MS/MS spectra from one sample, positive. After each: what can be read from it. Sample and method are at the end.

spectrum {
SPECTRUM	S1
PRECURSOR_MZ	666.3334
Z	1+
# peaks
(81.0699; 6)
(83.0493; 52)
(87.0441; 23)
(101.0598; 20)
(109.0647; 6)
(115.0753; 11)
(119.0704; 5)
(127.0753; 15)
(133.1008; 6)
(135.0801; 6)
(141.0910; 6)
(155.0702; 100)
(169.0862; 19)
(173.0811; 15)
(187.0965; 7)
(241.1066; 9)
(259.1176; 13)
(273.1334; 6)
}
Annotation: Likely formula C30H48O15 ([M+NH4]+, ion C30H52NO15+). (p = 0.96). tR 594 s.
Peak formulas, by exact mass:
81.0699: C6H9+
83.0493: C5H7O+
87.0441: C4H7O2+
101.0598: C5H9O2+
109.0647: C7H9O+
115.0753: C6H11O2+
119.0704: C5H11O3+
127.0753: C7H11O2+
133.1008: C10H13+
135.0801: C9H11O+
141.0910: C8H13O2+
155.0702: C8H11O3+
169.0862: C9H13O3+
173.0811: C8H13O4+
187.0965: C9H15O4+
241.1066: C12H17O5+
259.1176: C12H19O6+
273.1334: C13H21O6+

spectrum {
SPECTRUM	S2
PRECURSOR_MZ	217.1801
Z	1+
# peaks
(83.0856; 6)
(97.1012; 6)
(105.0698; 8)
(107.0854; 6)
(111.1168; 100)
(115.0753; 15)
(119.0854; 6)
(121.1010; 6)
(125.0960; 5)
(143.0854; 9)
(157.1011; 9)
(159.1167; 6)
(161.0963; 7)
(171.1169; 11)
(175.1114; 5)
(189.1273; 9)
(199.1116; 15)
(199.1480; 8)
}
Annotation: Likely formula C12H24O3 ([M+H]+, ion C12H25O3+). (p = 0.98). tR 583 s.
Peak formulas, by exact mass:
83.0856: C6H11+ (C6H14O3 lost)
97.1012: C7H13+ (C5H12O3 lost)
105.0698: C8H9+ (C4H16O3 lost)
107.0854: C8H11+ (C4H14O3 lost)
111.1168: C8H15+ (C4H10O3 lost)
115.0753: C6H11O2+ (C6H14O lost)
119.0854: C9H11+ (C3H14O3 lost)
121.1010: C9H13+ (C3H12O3 lost)

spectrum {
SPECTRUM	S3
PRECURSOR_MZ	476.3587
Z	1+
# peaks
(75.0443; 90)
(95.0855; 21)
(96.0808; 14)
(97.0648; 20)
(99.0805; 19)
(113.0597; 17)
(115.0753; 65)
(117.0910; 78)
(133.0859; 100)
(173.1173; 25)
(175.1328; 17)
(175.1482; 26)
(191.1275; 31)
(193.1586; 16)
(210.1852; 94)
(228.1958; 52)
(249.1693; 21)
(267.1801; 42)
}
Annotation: Ion formula C25H50NO7+; adduct and structure open. (p = 0.95). tR 570 s.
Peak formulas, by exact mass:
75.0443: C3H7O2+
95.0855: C7H11+
96.0808: C6H10N+
97.0648: C6H9O+
99.0805: C6H11O+
113.0597: C6H9O2+
115.0753: C6H11O2+
117.0910: C6H13O2+
173.1173: C9H17O3+
175.1328: C9H19O3+
175.1482: C13H19+
191.1275: C9H19O4+
193.1586: C13H21O+
210.1852: C13H24NO+
228.1958: C13H26NO2+
249.1693: C12H25O5+
267.1801: C12H27O6+

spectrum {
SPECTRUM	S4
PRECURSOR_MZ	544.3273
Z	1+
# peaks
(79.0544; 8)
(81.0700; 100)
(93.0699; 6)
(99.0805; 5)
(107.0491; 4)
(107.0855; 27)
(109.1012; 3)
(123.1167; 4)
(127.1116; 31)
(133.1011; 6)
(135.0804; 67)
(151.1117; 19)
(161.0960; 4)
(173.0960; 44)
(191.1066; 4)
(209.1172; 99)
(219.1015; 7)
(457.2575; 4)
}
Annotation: Likely formula C31H42O7 ([M+NH4]+, ion C31H46NO7+). (p = 0.95). tR 601 s.
Peak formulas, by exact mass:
79.0544: C6H7+
81.0700: C6H9+
93.0699: C7H9+
99.0805: C6H11O+
107.0855: C8H11+
127.1116: C8H15O+
133.1011: C10H13+
135.0804: C9H11O+
151.1117: C10H15O+
173.0960: C12H13O+
209.1172: C12H17O3+
219.1015: C13H15O3+
457.2575: C27H37O6+ (C4H9NO lost)

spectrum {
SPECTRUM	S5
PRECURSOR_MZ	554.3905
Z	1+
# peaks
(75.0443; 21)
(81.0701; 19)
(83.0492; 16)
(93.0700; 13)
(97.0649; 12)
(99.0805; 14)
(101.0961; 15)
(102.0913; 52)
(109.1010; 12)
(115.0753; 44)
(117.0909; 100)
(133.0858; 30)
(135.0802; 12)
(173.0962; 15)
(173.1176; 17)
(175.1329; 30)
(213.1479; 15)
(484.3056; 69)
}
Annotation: Ion formula C27H56NO10+; adduct and structure open. (p = 0.91). tR 562 s.
Peak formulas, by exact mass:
75.0443: C3H7O2+
81.0701: C6H9+
83.0492: C5H7O+
93.0700: C7H9+
97.0649: C6H9O+
99.0805: C6H11O+
101.0961: C6H13O+
109.1010: C8H13+
115.0753: C6H11O2+
117.0909: C6H13O2+
133.0858: C6H13O3+
135.0802: C9H11O+
173.0962: C12H13O+
173.1176: C9H17O3+
175.1329: C9H19O3+
213.1479: C12H21O3+

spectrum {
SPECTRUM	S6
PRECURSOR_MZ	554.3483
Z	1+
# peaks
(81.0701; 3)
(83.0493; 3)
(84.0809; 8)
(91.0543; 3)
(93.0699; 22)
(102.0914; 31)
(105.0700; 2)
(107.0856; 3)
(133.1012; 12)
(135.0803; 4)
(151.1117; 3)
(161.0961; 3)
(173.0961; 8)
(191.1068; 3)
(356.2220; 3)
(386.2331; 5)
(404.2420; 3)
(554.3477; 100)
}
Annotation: Ion formula C33H48NO6+; adduct and structure open. (p = 0.92). tR 567 s.
Peak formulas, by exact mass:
81.0701: C6H9+
83.0493: C5H7O+
84.0809: C5H10N+
91.0543: C7H7+
93.0699: C7H9+
102.0914: C5H12NO+
105.0700: C8H9+
107.0856: C8H11+
133.1012: C10H13+
135.0803: C9H11O+
151.1117: C10H15O+
161.0961: C11H13O+
173.0961: C12H13O+
191.1068: C12H15O2+
356.2220: C22H30NO3+ (C11H18O3 lost)
386.2331: C23H32NO4+ (C10H16O2 lost)
404.2420: C23H34NO5+ (C10H14O lost)
554.3477: C33H48NO6+ precursor

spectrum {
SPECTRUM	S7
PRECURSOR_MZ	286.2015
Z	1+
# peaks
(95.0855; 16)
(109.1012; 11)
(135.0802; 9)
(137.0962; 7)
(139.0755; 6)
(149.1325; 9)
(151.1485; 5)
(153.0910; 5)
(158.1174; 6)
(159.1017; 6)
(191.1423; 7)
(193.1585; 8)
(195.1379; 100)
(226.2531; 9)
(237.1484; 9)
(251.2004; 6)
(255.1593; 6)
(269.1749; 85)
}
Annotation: Ion formula C15H28NO4+; adduct and structure open. (p = 1.00). tR 591 s.
Peak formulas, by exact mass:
95.0855: C7H11+ (C8H17NO4 lost)
109.1012: C8H13+ (C7H15NO4 lost)
135.0802: C9H11O+ (C6H17NO3 lost)
137.0962: C9H13O+ (C6H15NO3 lost)
139.0755: C8H11O2+ (C7H17NO2 lost)
149.1325: C11H17+ (C4H11NO4 lost)
151.1485: C11H19+ (C4H9NO4 lost)
153.0910: C9H13O2+ (C6H15NO2 lost)
158.1174: C8H16NO2+ (C7H12O2 lost)
159.1017: C8H15O3+ (C7H13NO lost)
191.1423: C13H19O+ (C2H9NO3 lost)
193.1585: C13H21O+ (C2H7NO3 lost)
195.1379: C12H19O2+ (C3H9NO2 lost)
237.1484: C14H21O3+ (CH7NO lost)
255.1593: C14H23O4+ (CH5N lost)
269.1749: C15H25O4+ (NH3 lost)

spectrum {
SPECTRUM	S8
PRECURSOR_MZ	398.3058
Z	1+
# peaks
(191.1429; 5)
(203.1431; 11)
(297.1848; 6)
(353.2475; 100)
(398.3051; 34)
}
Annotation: Ion formula C26H40NO2+; adduct and structure open. (p = 0.99). tR 570 s.
Peak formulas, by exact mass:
191.1429: C13H19O+
203.1431: C14H19O+ (C12H21NO lost)
297.1848: C20H25O2+ (C6H15N lost)
353.2475: C24H33O2+ (C2H7N lost)
398.3051: C26H40NO2+ precursor

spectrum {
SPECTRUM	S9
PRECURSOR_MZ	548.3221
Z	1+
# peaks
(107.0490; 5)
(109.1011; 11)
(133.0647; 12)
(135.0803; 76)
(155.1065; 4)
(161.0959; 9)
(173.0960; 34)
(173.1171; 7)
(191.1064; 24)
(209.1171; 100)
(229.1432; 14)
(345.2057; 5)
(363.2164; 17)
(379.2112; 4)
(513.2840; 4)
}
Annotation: Likely formula C30H42O8 ([M+NH4]+, ion C30H46NO8+). (p = 0.99). tR 589 s.
Peak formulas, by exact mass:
107.0490: C7H7O+
109.1011: C8H13+
133.0647: C9H9O+
135.0803: C9H11O+
161.0959: C11H13O+
173.0960: C12H13O+
173.1171: C9H17O3+
191.1064: C12H15O2+
209.1171: C12H17O3+
229.1432: C12H21O4+
345.2057: C21H29O4+
363.2164: C21H31O5+ (C9H15NO3 lost)

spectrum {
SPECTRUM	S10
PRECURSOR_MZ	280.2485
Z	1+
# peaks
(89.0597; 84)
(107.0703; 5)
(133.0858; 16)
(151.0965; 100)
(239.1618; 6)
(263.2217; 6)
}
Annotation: Likely formula C14H30O4 ([M+NH4]+, ion C14H34NO4+). (p = 0.99). tR 572 s.
Possible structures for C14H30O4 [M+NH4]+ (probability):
2-[2-(2-octoxyethoxy)ethoxy]ethanol, CCCCCCCCOCCOCCOCCO 43%
none of these 57%
Peak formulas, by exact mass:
107.0703: C4H11O3+ (C10H23NO lost)
151.0965: C6H15O4+ (C8H19N lost)
263.2217: C14H31O4+ (NH3 lost)

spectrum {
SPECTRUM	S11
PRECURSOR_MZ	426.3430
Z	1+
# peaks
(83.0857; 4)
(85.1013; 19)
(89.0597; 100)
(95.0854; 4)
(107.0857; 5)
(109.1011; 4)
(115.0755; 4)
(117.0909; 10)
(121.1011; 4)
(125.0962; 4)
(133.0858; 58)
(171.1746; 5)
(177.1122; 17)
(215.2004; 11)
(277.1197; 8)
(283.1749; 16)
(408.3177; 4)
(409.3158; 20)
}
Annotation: Likely formula C21H44O7 ([M+NH4]+, ion C21H48NO7+). (p = 0.98). tR 603 s.
Possible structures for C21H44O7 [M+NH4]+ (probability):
CCCCCCCCCOCCOCCOCCOCCOCCOCCO 49%
none of these 51%
Peak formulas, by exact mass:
85.1013: C6H13+
89.0597: C4H9O2+
95.0854: C7H11+
107.0857: C8H11+
115.0755: C6H11O2+
117.0909: C6H13O2+
121.1011: C9H13+
133.0858: C6H13O3+
171.1746: C11H23O+
177.1122: C8H17O4+
215.2004: C13H27O2+
283.1749: C12H27O7+ (C9H21N lost)
409.3158: C21H45O7+ (NH3 lost)

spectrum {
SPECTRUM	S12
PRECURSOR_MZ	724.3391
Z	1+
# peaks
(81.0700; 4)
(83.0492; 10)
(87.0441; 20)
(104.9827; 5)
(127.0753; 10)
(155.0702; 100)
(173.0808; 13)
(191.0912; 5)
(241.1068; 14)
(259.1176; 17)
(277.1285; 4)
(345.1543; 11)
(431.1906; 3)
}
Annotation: Likely formula C32H50O17 ([M+NH4]+, ion C32H54NO17+). Class: Carboxylic acids and derivatives. (p = 0.98). tR 562 s.
Possible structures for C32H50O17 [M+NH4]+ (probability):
CC(O)CC(=O)OC(C)CC(=O)OC(C)CC(=O)OC(C)CC(=O)OC(C)CC(=O)OC(C)CC(=O)OC(C)CC(=O)OC(C)CC(=O)O (in silico) 24%
none of these 76%
Peak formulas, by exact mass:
83.0492: C5H7O+
87.0441: C4H7O2+
104.9827: C2HO5+
127.0753: C7H11O2+
155.0702: C8H11O3+
173.0808: C8H13O4+
191.0912: C8H15O5+
241.1068: C12H17O5+
259.1176: C12H19O6+
277.1285: C12H21O7+
345.1543: C16H25O8+

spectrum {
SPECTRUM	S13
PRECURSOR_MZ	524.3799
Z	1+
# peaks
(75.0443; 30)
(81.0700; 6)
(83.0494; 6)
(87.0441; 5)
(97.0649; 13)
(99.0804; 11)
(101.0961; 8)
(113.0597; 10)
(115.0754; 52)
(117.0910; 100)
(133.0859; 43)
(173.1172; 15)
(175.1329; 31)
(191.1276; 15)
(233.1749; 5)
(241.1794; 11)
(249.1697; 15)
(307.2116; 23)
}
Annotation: Likely formula C26H50O9 ([M+NH4]+, ion C26H54NO9+). (p = 0.90). tR 584 s.
Peak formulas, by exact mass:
75.0443: C3H7O2+
81.0700: C6H9+
83.0494: C5H7O+
87.0441: C4H7O2+
97.0649: C6H9O+
99.0804: C6H11O+
101.0961: C6H13O+
113.0597: C6H9O2+
115.0754: C6H11O2+
117.0910: C6H13O2+
133.0859: C6H13O3+
173.1172: C9H17O3+
175.1329: C9H19O3+
191.1276: C9H19O4+
233.1749: C12H25O4+
241.1794: C14H25O3+
249.1697: C12H25O5+
307.2116: C15H31O6+

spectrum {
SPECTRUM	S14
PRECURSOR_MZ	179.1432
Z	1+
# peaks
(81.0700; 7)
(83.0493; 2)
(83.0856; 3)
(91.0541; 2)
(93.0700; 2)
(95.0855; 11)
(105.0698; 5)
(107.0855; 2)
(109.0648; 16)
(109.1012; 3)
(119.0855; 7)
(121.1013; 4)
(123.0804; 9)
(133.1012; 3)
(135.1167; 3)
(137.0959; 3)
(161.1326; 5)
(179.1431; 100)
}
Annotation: Ion formula C12H19O+; adduct and structure open. (p = 1.00). tR 569 s.
Peak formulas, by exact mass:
81.0700: C6H9+ (C6H10O lost)
83.0493: C5H7O+ (C7H12 lost)
83.0856: C6H11+ (C6H8O lost)
91.0541: C7H7+ (C5H12O lost)
93.0700: C7H9+ (C5H10O lost)
95.0855: C7H11+ (C5H8O lost)
105.0698: C8H9+ (C4H10O lost)
107.0855: C8H11+ (C4H8O lost)
109.0648: C7H9O+ (C5H10 lost)
109.1012: C8H13+ (C4H6O lost)
119.0855: C9H11+ (C3H8O lost)
121.1013: C9H13+ (C3H6O lost)
123.0804: C8H11O+ (C4H8 lost)
133.1012: C10H13+ (C2H6O lost)
135.1167: C10H15+ (C2H4O lost)
137.0959: C9H13O+ (C3H6 lost)
161.1326: C12H17+ (H2O lost)
179.1431: C12H19O+ precursor

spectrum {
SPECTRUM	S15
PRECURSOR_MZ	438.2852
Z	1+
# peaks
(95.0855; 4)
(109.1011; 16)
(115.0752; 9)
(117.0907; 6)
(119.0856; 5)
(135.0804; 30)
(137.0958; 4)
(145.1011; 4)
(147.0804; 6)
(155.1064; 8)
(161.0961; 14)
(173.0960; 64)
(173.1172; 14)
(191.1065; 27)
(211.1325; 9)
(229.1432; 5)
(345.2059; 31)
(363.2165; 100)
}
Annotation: Ion formula C24H40NO6+; adduct and structure open. (p = 0.99). tR 601 s.
Peak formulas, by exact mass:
95.0855: C7H11+
109.1011: C8H13+
115.0752: C6H11O2+
117.0907: C6H13O2+
119.0856: C9H11+
135.0804: C9H11O+
147.0804: C10H11O+
155.1064: C9H15O2+
161.0961: C11H13O+
173.0960: C12H13O+
173.1172: C9H17O3+
191.1065: C12H15O2+
211.1325: C12H19O3+
229.1432: C12H21O4+
345.2059: C21H29O4+ (C3H11NO2 lost)
363.2165: C21H31O5+ (C3H9NO lost)

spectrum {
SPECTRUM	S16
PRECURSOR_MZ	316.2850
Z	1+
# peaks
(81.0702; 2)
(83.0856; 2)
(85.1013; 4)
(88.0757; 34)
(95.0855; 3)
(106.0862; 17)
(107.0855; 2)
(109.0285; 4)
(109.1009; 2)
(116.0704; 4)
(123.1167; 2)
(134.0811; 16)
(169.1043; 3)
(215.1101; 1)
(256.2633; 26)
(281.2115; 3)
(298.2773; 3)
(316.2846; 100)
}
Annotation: Ion formula C18H38NO3+; adduct and structure open. (p = 1.00). tR 586 s.
Peak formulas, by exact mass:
81.0702: C6H9+
83.0856: C6H11+
85.1013: C6H13+
88.0757: C4H10NO+
95.0855: C7H11+
106.0862: C4H12NO2+
107.0855: C8H11+
109.1009: C8H13+
116.0704: C5H10NO2+
123.1167: C9H15+ (C9H23NO3 lost)
134.0811: C5H12NO3+ (C13H26 lost)
256.2633: C16H34NO+ (C2H4O2 lost)
316.2846: C18H38NO3+ precursor

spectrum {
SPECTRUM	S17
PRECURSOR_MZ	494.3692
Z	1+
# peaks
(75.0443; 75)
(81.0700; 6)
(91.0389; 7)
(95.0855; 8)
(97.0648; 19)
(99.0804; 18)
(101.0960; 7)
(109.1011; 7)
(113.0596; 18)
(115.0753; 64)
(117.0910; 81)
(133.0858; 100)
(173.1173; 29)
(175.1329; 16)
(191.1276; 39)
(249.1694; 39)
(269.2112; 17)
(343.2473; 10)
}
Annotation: Likely formula C25H48O8 ([M+NH4]+, ion C25H52NO8+). (p = 0.95). tR 604 s.
Peak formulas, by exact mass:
75.0443: C3H7O2+
81.0700: C6H9+
91.0389: C3H7O3+
95.0855: C7H11+
97.0648: C6H9O+
99.0804: C6H11O+
101.0960: C6H13O+
109.1011: C8H13+
113.0596: C6H9O2+
115.0753: C6H11O2+
117.0910: C6H13O2+
133.0858: C6H13O3+
173.1173: C9H17O3+
175.1329: C9H19O3+
191.1276: C9H19O4+
249.1694: C12H25O5+
269.2112: C16H29O3+

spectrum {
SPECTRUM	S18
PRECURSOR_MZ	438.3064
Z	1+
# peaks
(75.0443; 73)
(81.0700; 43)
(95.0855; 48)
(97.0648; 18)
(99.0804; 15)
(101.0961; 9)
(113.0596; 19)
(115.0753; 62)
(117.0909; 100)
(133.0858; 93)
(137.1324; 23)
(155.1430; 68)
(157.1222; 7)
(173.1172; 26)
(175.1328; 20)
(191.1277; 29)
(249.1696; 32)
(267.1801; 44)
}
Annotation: Likely formula C21H40O8 ([M+NH4]+, ion C21H44NO8+). (p = 0.90). tR 549 s.
Peak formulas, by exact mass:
75.0443: C3H7O2+
81.0700: C6H9+
95.0855: C7H11+
97.0648: C6H9O+
99.0804: C6H11O+
101.0961: C6H13O+
113.0596: C6H9O2+
115.0753: C6H11O2+
117.0909: C6H13O2+
133.0858: C6H13O3+
137.1324: C10H17+
155.1430: C10H19O+
157.1222: C9H17O2+
173.1172: C9H17O3+
175.1328: C9H19O3+
191.1277: C9H19O4+
249.1696: C12H25O5+ (C9H19NO3 lost)
267.1801: C12H27O6+ (C9H17NO2 lost)

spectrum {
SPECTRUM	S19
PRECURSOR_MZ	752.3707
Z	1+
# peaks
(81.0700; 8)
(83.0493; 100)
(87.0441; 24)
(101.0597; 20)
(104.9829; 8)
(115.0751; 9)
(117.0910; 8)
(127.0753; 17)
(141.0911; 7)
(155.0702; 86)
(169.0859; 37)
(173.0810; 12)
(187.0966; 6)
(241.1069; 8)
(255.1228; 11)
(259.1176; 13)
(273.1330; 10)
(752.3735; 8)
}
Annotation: Likely formula C34H54O17 ([M+NH4]+, ion C34H58NO17+). Class: Carboxylic acids and derivatives. (p = 0.92). tR 588 s.
Possible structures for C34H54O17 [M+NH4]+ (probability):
CCOC(=O)CC(C)OC(=O)CC(C)OC(=O)CC(C)OC(=O)CC(C)OC(=O)CC(C)OC(=O)CC(C)OC(=O)CC(C)OC(=O)CC(C)O (in silico) 10%
none of these 90%
Peak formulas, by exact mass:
81.0700: C6H9+
83.0493: C5H7O+
87.0441: C4H7O2+
101.0597: C5H9O2+
115.0751: C6H11O2+
117.0910: C6H13O2+
127.0753: C7H11O2+
141.0911: C8H13O2+
155.0702: C8H11O3+
169.0859: C9H13O3+
173.0810: C8H13O4+
187.0966: C9H15O4+
241.1069: C12H17O5+
255.1228: C13H19O5+
259.1176: C12H19O6+
273.1330: C13H21O6+
752.3735: C34H58NO17+ precursor

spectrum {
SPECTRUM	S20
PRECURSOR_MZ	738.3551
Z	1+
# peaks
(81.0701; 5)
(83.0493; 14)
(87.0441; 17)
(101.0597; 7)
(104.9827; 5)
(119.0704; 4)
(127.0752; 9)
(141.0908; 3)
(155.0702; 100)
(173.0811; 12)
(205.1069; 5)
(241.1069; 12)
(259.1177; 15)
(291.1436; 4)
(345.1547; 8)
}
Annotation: Likely formula C33H52O17 ([M+NH4]+, ion C33H56NO17+). Class: Carboxylic acids and derivatives. (p = 0.95). tR 595 s.
Possible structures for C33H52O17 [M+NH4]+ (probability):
COC(=O)CC(C)OC(=O)CC(C)OC(=O)CC(C)OC(=O)CC(C)OC(=O)CC(C)OC(=O)CC(C)OC(=O)CC(C)OC(=O)CC(C)O (in silico) 19%
none of these 81%
Peak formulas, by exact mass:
81.0701: C6H9+
83.0493: C5H7O+
87.0441: C4H7O2+
101.0597: C5H9O2+
104.9827: C2HO5+
119.0704: C5H11O3+
127.0752: C7H11O2+
155.0702: C8H11O3+
173.0811: C8H13O4+
205.1069: C9H17O5+
241.1069: C12H17O5+
259.1177: C12H19O6+
345.1547: C16H25O8+

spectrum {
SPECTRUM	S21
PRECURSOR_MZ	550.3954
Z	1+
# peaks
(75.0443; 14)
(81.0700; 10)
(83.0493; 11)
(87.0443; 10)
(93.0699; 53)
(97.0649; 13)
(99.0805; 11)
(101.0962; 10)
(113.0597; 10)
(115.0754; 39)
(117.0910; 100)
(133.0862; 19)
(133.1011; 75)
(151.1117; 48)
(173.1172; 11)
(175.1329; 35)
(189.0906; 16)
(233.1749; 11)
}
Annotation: Likely formula C28H52O9 ([M+NH4]+, ion C28H56NO9+). (p = 0.92). tR 585 s.
Peak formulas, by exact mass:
75.0443: C3H7O2+
81.0700: C6H9+
83.0493: C5H7O+
87.0443: C4H7O2+
93.0699: C7H9+
97.0649: C6H9O+
99.0805: C6H11O+
101.0962: C6H13O+
113.0597: C6H9O2+
115.0754: C6H11O2+
117.0910: C6H13O2+
133.0862: C6H13O3+
133.1011: C10H13+
151.1117: C10H15O+
173.1172: C9H17O3+
175.1329: C9H19O3+
189.0906: C12H13O2+
233.1749: C12H25O4+

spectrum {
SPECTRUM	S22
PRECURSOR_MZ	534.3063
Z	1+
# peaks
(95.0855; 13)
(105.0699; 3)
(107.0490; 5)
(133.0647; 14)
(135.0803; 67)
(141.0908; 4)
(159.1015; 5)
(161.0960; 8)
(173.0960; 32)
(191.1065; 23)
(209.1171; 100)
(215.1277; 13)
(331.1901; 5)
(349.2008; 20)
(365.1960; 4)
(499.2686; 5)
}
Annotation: Likely formula C29H40O8 ([M+NH4]+, ion C29H44NO8+). (p = 1.00). tR 577 s.
Peak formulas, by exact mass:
95.0855: C7H11+
107.0490: C7H7O+
133.0647: C9H9O+
135.0803: C9H11O+
159.1015: C8H15O3+
161.0960: C11H13O+
173.0960: C12H13O+
191.1065: C12H15O2+
209.1171: C12H17O3+
215.1277: C11H19O4+
331.1901: C20H27O4+
349.2008: C20H29O5+ (C9H15NO3 lost)
365.1960: C20H29O6+ (C9H15NO2 lost)
499.2686: C29H39O7+ (H2O + NH3 lost)

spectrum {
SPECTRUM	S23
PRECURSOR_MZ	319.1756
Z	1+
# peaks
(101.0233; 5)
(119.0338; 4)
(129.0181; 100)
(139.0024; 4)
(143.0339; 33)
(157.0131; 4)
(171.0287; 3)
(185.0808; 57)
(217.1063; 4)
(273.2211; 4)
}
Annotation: Likely formula C15H26O7 ([M+H]+, ion C15H27O7+). Class: Carboxylic acids and derivatives. (p = 0.99). tR 588 s.
Possible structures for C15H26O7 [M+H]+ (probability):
CCCCOC(=O)CC(O)(CC(=O)OCCCC)C(=O)OC (in silico) 12%
CCCCOC(=O)CC(O)(CC(=O)OC)C(=O)OCCCC (in silico) 7%
CCCCOC(CC(=O)OC)(CC(=O)OCCC)C(=O)OC 3%
none of these 78%
Peak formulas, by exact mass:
101.0233: C4H5O3+
129.0181: C5H5O4+ (C10H22O3 lost)
143.0339: C6H7O4+ (C9H20O3 lost)
185.0808: C9H13O4+ (C6H14O3 lost)

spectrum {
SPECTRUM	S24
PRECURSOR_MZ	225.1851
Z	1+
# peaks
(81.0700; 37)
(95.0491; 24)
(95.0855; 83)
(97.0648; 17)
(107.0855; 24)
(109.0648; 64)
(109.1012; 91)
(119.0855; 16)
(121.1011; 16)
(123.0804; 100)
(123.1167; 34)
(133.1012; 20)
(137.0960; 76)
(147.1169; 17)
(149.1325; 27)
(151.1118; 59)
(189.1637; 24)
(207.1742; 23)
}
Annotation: Level 3: related to the [M+H-H2O]+ ion of 12-Hydroxy lauric acid, O=C(O)CCCCCCCCCCCO, with +C2H2 (+26.0157 Da). 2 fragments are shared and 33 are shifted. That gives C14H25O2+. Suggests C2H2 more (two carbons and a double bond). The formula is firmer than the structure. tR 574 s.
Peak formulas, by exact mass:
81.0700: C6H9+ (C8H16O2 lost)
95.0491: C6H7O+ (C8H18O lost)
95.0855: C7H11+ (C7H14O2 lost)
97.0648: C6H9O+ (C8H16O lost)
107.0855: C8H11+ (C6H14O2 lost)
109.0648: C7H9O+ (C7H16O lost)
109.1012: C8H13+ (C6H12O2 lost)
119.0855: C9H11+ (C5H14O2 lost)
121.1011: C9H13+ (C5H12O2 lost)
123.0804: C8H11O+ (C6H14O lost)
123.1167: C9H15+ (C5H10O2 lost)
137.0960: C9H13O+ (C5H12O lost)
147.1169: C11H15+ (C3H10O2 lost)
149.1325: C11H17+ (C3H8O2 lost)
151.1118: C10H15O+ (C4H10O lost)
189.1637: C14H21+ (2 H2O lost)
207.1742: C14H23O+ (H2O lost)

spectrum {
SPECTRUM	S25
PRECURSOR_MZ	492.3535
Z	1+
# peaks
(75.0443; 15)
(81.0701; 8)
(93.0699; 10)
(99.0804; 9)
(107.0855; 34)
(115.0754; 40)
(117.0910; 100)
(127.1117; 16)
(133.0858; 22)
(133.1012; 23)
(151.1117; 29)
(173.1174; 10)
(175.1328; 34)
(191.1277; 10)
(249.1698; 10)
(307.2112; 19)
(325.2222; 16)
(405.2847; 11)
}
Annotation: Likely formula C25H46O8 ([M+NH4]+, ion C25H50NO8+). (p = 0.93). tR 550 s.
Peak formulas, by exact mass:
75.0443: C3H7O2+
81.0701: C6H9+
93.0699: C7H9+
99.0804: C6H11O+
107.0855: C8H11+
115.0754: C6H11O2+
117.0910: C6H13O2+
127.1117: C8H15O+
133.0858: C6H13O3+
133.1012: C10H13+
151.1117: C10H15O+
173.1174: C9H17O3+
175.1328: C9H19O3+
191.1277: C9H19O4+
249.1698: C12H25O5+
307.2112: C15H31O6+ (C10H19NO2 lost)
325.2222: C15H33O7+ (C10H17NO lost)
405.2847: C21H41O7+ (C4H9NO lost)

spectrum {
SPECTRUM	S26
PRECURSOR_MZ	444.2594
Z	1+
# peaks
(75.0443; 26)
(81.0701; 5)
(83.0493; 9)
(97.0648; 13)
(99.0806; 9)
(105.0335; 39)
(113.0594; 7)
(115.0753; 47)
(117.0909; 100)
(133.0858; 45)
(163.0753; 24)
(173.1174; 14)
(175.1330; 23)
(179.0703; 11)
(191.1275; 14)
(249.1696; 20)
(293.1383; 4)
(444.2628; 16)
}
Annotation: Likely formula C22H34O8 ([M+NH4]+, ion C22H38NO8+). (p = 0.97). tR 555 s.
Peak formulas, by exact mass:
75.0443: C3H7O2+
81.0701: C6H9+
83.0493: C5H7O+
97.0648: C6H9O+
99.0806: C6H11O+
105.0335: C7H5O+
113.0594: C6H9O2+
115.0753: C6H11O2+
117.0909: C6H13O2+
133.0858: C6H13O3+
163.0753: C10H11O2+
173.1174: C9H17O3+
175.1330: C9H19O3+
179.0703: C10H11O3+
191.1275: C9H19O4+
249.1696: C12H25O5+ (C10H13NO3 lost)
444.2628: C22H38NO8+ precursor

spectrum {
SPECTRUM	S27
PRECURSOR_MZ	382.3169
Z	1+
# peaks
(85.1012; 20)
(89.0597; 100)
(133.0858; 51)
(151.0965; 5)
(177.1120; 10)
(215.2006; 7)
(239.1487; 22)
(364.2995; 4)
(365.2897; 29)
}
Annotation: Likely formula C19H40O6 ([M+NH4]+, ion C19H44NO6+). Class: Organooxygen compounds. (p = 0.99). tR 603 s.
Possible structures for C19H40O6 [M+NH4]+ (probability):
3,6,9,12,15-Pentaoxatetracosan-1-ol, CCCCCCCCCOCCOCCOCCOCCOCCO 30%
CC(C)CCCCCCOCCOCCOCCOCCOCCO 5%
CCCCCC(C)CCOCCOCCOCCOCCOCCO 3%
none of these 62%
Peak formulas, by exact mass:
85.1012: C6H13+
89.0597: C4H9O2+
133.0858: C6H13O3+
151.0965: C6H15O4+
177.1120: C8H17O4+
239.1487: C10H23O6+ (C9H21N lost)
365.2897: C19H41O6+ (NH3 lost)

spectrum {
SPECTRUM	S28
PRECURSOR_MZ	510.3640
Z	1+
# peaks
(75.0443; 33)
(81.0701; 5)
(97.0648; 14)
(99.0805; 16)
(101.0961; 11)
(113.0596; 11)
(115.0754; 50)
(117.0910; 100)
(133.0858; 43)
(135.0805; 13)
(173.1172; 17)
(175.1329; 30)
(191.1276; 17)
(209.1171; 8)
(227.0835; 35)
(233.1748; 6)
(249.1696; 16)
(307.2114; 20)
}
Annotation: Likely formula C25H48O9 ([M+NH4]+, ion C25H52NO9+). (p = 0.96). tR 598 s.
Peak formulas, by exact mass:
75.0443: C3H7O2+
81.0701: C6H9+
97.0648: C6H9O+
99.0805: C6H11O+
101.0961: C6H13O+
113.0596: C6H9O2+
115.0754: C6H11O2+
117.0910: C6H13O2+
133.0858: C6H13O3+
135.0805: C9H11O+
173.1172: C9H17O3+
175.1329: C9H19O3+
191.1276: C9H19O4+
209.1171: C12H17O3+
233.1748: C12H25O4+
249.1696: C12H25O5+
307.2114: C15H31O6+

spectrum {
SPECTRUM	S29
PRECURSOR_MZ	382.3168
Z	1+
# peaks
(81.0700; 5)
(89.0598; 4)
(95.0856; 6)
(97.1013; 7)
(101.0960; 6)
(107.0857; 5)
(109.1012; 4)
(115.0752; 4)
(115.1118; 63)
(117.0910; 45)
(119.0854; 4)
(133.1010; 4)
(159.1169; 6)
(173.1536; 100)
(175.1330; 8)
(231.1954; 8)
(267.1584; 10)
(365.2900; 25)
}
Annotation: Likely formula C19H40O6 ([M+NH4]+, ion C19H44NO6+). Class: Organooxygen compounds. (p = 0.97). tR 583 s.
Possible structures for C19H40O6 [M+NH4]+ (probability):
5,8,11,14-tetramethyl-4,7,10,13,16-pentaoxaicosan-2-ol, CCCCOCC(C)OCC(C)OCC(C)OCC(C)OCC(C)O 7%
CCCCOC(C)COC(C)COC(C)COC(C)COC(C)CO 4%
none of these 89%
Peak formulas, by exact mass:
81.0700: C6H9+
95.0856: C7H11+
97.1013: C7H13+
101.0960: C6H13O+
107.0857: C8H11+
109.1012: C8H13+
115.0752: C6H11O2+
115.1118: C7H15O+
117.0910: C6H13O2+
119.0854: C9H11+
133.1010: C10H13+
159.1169: C12H15+
173.1536: C10H21O2+
175.1330: C9H19O3+
365.2900: C19H41O6+ (NH3 lost)

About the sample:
Source given for the study: environmental samples
Acquired on: Q Exactive
Preparation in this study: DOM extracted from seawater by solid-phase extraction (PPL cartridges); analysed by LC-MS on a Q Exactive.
Method: Q Exactive LC-MS
Extract: solid-phase extraction (PPL)
Setting: coral reef
Material: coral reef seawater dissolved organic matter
Study: DOM - Curacao Coral Reef
Repository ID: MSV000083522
